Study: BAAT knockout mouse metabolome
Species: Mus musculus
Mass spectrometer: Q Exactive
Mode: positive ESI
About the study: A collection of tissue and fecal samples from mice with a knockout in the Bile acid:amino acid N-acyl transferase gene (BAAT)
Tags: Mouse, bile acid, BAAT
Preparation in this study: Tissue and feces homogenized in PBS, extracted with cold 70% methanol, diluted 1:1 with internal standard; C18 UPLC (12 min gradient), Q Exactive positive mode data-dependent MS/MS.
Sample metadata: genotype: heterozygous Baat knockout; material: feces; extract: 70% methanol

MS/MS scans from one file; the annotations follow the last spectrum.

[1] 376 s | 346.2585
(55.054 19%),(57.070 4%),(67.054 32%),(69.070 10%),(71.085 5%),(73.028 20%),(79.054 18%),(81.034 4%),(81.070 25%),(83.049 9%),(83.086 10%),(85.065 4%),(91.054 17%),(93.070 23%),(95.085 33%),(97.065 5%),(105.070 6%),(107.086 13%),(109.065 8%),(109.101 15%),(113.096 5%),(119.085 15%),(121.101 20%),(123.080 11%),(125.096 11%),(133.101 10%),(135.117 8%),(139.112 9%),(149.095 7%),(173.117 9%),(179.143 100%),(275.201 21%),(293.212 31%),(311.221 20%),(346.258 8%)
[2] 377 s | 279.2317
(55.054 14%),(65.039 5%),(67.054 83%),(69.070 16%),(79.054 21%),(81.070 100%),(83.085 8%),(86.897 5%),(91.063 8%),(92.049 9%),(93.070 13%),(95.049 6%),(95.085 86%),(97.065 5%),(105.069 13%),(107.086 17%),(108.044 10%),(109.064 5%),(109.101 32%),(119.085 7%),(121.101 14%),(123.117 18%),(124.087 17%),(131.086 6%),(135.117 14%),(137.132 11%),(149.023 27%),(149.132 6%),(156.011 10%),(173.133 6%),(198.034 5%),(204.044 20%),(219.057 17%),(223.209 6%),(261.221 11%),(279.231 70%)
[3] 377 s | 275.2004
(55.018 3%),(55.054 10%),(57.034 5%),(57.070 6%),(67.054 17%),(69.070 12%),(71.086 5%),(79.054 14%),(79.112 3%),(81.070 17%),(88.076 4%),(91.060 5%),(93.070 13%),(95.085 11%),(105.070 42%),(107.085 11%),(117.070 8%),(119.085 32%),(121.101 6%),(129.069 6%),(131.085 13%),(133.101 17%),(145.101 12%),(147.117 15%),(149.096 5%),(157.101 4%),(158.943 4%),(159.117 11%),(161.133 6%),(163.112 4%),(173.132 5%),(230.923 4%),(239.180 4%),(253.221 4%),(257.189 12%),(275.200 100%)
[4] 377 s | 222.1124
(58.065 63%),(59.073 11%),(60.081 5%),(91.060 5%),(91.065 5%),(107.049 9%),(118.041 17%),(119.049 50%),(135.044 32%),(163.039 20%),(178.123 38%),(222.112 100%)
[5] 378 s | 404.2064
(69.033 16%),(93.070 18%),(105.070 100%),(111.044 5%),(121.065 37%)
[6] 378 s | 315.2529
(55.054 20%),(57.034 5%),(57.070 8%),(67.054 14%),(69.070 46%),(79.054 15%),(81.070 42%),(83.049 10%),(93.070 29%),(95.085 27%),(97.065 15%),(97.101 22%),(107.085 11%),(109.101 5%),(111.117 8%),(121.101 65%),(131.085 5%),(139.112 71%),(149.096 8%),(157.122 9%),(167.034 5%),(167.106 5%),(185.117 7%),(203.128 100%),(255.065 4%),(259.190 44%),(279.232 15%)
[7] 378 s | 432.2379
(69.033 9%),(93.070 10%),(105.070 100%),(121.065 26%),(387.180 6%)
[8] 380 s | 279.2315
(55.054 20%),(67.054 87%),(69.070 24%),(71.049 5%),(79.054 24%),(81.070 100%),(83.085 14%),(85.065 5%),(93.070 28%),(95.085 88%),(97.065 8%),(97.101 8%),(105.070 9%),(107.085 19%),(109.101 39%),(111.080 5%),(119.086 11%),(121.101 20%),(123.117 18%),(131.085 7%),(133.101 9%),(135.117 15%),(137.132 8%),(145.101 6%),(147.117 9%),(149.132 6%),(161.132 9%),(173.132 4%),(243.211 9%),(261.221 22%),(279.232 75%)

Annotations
1 (346.2585): The ion is C18H36NO5+.
Assigned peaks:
- 346.258: C18H36NO5+ (precursor)
- 311.221: C18H31O4+ loss of H2O + NH3
- 293.212: C18H29O3+ loss of 2 H2O + NH3
- 275.201: C18H27O2+ loss of H9NO3
- 179.143: C12H19O+
- 173.117: C9H17O3+
- 149.095: C10H13O+
- 139.112: C9H15O+
- 135.117: C10H15+
- 133.101: C10H13+
- 125.096: C8H13O+
- 123.080: C8H11O+
- 121.101: C9H13+
- 119.085: C9H11+
- 113.096: C7H13O+
- 109.101: C8H13+
- 109.065: C7H9O+
- 107.086: C8H11+
- 105.070: C8H9+
- 97.065: C6H9O+
- 95.085: C7H11+
- 93.070: C7H9+
- 91.054: C7H7+
- 85.065: C5H9O+
- 83.086: C6H11+
- 83.049: C5H7O+
- 81.070: C6H9+
- 81.034: C5H5O+
- 79.054: C6H7+
- 73.028: C3H5O2+
- 71.085: C5H11+
- 69.070: C5H9+
- 67.054: C5H7+
- 57.070: C4H9+
- 55.054: C4H7+
2 (279.2317): The ion is C18H31O2+.
Assigned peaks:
- 279.231: C18H31O2+ (precursor)
- 261.221: C18H29O+ loss of H2O
- 149.132: C11H17+
- 137.132: C10H17+
- 135.117: C10H15+
- 131.086: C10H11+
- 123.117: C9H15+
- 121.101: C9H13+
- 119.085: C9H11+
- 109.101: C8H13+
- 109.064: C7H9O+
- 107.086: C8H11+
- 105.069: C8H9+
- 97.065: C6H9O+
- 95.085: C7H11+
- 95.049: C6H7O+
- 93.070: C7H9+
- 83.085: C6H11+
- 81.070: C6H9+
- 79.054: C6H7+
- 69.070: C5H9+
- 67.054: C5H7+
- 65.039: C5H5+
- 55.054: C4H7+
3 (275.2004): The ion is C18H27O2+.
Assigned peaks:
- 275.200: C18H27O2+ (precursor)
- 257.189: C18H25O+ loss of H2O
- 239.180: C18H23+ loss of 2 H2O
- 173.132: C13H17+
- 163.112: C11H15O+
- 161.133: C12H17+
- 159.117: C12H15+
- 157.101: C12H13+
- 149.096: C10H13O+
- 147.117: C11H15+
- 145.101: C11H13+
- 133.101: C10H13+
- 131.085: C10H11+
- 129.069: C10H9+
- 121.101: C9H13+
- 119.085: C9H11+
- 117.070: C9H9+
- 107.085: C8H11+
- 105.070: C8H9+
- 95.085: C7H11+
- 93.070: C7H9+
- 81.070: C6H9+
- 79.054: C6H7+
- 71.086: C5H11+
- 69.070: C5H9+
- 67.054: C5H7+
- 57.070: C4H9+
- 57.034: C3H5O+
- 55.054: C4H7+
- 55.018: C3H3O+
4 (222.1124): The ion is C12H16NO3+.
Assigned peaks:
- 222.112: C12H16NO3+ (precursor)
- 178.123: C11H16NO+ loss of CO2
- 163.039: C9H7O3+ loss of C3H9N
- 135.044: C8H7O2+ loss of C4H9NO
- 119.049: C8H7O+
- 118.041: C8H6O+•
- 107.049: C7H7O+
- 60.081: C3H10N+
- 58.065: C3H8N+
5 (404.2064): Ion C22H30NO6+, likely [M+NH4]+ of C22H26O6; structure open.
Chance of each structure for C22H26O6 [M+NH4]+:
- Cc1ccc(C2OC3COC(c4ccc(C)cc4)OC3C(C(O)CO)O2)cc1, p=0.47
- Cc1ccc(C2OCC(C(O)C(O)C3COC(c4ccc(C)cc4)O3)O2)cc1, p=0.09
- Cc1ccccc1C1OC2COC(c3ccccc3C)OC2C(C(O)CO)O1, p=0.04
- Cc1ccc(C2OCC(C3OC(c4ccc(C)cc4)OC3C(O)CO)O2)cc1, p=0.03
- other, p=0.37
Assigned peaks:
- 121.065: C8H9O+
- 111.044: C6H7O2+
- 105.070: C8H9+
- 93.070: C7H9+
- 69.033: C4H5O+
6 (315.2529): Dibutyl sebacate, CCCCOC(=O)CCCCCCCCC(=O)OCCCC; C18H34O4, [M+H]+. No standard was run.
Chance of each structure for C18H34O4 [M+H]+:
- Dibutyl sebacate, CCCCOC(=O)CCCCCCCCC(=O)OCCCC, p=0.90
- other, p=0.10
Assigned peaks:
- 279.232: C18H31O2+ loss of 2 H2O
- 259.190: C14H27O4+ loss of C4H8
- 203.128: C10H19O4+
- 185.117: C10H17O3+
- 167.106: C10H15O2+
- 157.122: C9H17O2+
- 149.096: C10H13O+
- 139.112: C9H15O+
- 131.085: C10H11+
- 121.101: C9H13+
- 111.117: C8H15+
- 109.101: C8H13+
- 107.085: C8H11+
- 97.101: C7H13+
- 97.065: C6H9O+
- 95.085: C7H11+
- 93.070: C7H9+
- 83.049: C5H7O+
- 81.070: C6H9+
- 79.054: C6H7+
- 69.070: C5H9+
- 67.054: C5H7+
- 57.070: C4H9+
- 57.034: C3H5O+
- 55.054: C4H7+
7 (432.2379): Tentative composition C24H34NO6+.
Assigned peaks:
- 387.180: C22H27O6+ loss of C2H7N
- 121.065: C8H9O+
- 105.070: C8H9+
- 93.070: C7H9+
- 69.033: C4H5O+
8 (279.2315): The ion is C18H31O2+. Class: Fatty Acyls.
Assigned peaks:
- 279.232: C18H31O2+ (precursor)
- 261.221: C18H29O+ loss of H2O
- 243.211: C18H27+ loss of 2 H2O
- 161.132: C12H17+
- 149.132: C11H17+
- 147.117: C11H15+
- 145.101: C11H13+
- 137.132: C10H17+
- 135.117: C10H15+
- 133.101: C10H13+
- 131.085: C10H11+
- 123.117: C9H15+
- 121.101: C9H13+
- 119.086: C9H11+
- 111.080: C7H11O+
- 109.101: C8H13+
- 107.085: C8H11+
- 105.070: C8H9+
- 97.101: C7H13+
- 97.065: C6H9O+
- 95.085: C7H11+
- 93.070: C7H9+
- 85.065: C5H9O+
- 83.085: C6H11+
- 81.070: C6H9+
- 79.054: C6H7+
- 71.049: C4H7O+
- 69.070: C5H9+
- 67.054: C5H7+
- 55.054: C4H7+
